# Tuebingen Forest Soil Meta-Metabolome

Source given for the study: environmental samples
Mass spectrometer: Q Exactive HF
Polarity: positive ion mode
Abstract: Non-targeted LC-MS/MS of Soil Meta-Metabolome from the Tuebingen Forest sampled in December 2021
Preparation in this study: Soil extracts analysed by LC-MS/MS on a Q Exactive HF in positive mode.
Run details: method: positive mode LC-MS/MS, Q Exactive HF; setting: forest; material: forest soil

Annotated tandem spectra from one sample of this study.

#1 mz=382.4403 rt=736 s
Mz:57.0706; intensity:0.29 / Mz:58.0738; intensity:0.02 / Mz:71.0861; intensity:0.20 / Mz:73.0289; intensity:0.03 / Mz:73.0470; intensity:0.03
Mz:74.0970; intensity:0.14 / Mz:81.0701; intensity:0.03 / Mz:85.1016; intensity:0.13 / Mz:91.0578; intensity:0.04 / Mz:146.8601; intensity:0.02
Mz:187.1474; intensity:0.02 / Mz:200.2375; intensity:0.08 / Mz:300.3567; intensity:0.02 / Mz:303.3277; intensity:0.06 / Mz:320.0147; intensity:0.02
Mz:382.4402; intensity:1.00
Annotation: Fragments: 85.1016 C6H13+, 74.0970 C4H12N+, 71.0861 C5H11+, 57.0706 C4H9+. Ion formula C26H56N+; adduct and structure open. Class: Organonitrogen compounds.

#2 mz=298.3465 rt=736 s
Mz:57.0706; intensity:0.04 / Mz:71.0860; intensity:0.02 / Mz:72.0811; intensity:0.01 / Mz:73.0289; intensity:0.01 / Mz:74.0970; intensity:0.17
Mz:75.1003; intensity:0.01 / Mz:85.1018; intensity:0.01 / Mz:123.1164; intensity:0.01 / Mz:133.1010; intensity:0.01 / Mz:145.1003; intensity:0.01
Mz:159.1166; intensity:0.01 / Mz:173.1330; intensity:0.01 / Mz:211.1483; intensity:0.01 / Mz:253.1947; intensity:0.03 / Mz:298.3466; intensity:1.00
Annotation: Assigned ions: 74.0970 C4H12N+, 57.0706 C4H9+. Ion formula C20H44N+; adduct and structure open. Class: Organonitrogen compounds.

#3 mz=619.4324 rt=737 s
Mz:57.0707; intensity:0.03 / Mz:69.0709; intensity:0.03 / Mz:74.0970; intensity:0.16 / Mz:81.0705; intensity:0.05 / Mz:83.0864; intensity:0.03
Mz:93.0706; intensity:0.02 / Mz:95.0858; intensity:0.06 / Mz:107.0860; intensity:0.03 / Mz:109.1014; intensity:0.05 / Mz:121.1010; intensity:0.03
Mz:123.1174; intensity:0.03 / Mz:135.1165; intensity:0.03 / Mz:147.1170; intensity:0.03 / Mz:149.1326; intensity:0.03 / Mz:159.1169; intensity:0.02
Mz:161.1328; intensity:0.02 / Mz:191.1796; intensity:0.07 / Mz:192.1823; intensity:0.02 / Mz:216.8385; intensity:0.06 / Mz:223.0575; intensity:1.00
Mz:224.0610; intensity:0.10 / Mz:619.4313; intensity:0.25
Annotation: Unknown.

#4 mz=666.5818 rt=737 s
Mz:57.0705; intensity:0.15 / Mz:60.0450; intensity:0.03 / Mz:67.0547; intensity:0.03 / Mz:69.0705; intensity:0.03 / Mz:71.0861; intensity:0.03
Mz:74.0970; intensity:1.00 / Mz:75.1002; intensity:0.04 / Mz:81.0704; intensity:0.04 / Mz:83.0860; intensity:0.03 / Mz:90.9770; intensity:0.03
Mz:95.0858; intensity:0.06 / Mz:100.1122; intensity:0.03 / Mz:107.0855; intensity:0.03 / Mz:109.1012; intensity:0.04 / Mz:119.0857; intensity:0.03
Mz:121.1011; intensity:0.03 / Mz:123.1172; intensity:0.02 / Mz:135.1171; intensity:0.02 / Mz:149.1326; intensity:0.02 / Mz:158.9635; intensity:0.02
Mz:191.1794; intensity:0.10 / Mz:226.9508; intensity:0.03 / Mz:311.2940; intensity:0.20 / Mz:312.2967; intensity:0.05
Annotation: Not annotated.

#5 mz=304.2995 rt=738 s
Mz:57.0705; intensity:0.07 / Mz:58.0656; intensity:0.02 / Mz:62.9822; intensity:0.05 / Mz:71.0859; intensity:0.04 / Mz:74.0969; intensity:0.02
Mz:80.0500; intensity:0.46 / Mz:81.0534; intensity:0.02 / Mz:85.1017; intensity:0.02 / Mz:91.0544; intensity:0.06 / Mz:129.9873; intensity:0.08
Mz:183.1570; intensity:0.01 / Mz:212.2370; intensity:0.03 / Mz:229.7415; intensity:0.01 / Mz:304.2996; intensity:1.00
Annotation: Cetylpyridinium, CCCCCCCCCCCCCCCC[n+]1ccccc1 or a close isomer (C21H38N, [M]+). Class: Pyridines and derivatives.
Ranked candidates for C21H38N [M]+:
- Cetylpyridinium, CCCCCCCCCCCCCCCC[n+]1ccccc1: 0.93
- not listed: 0.07
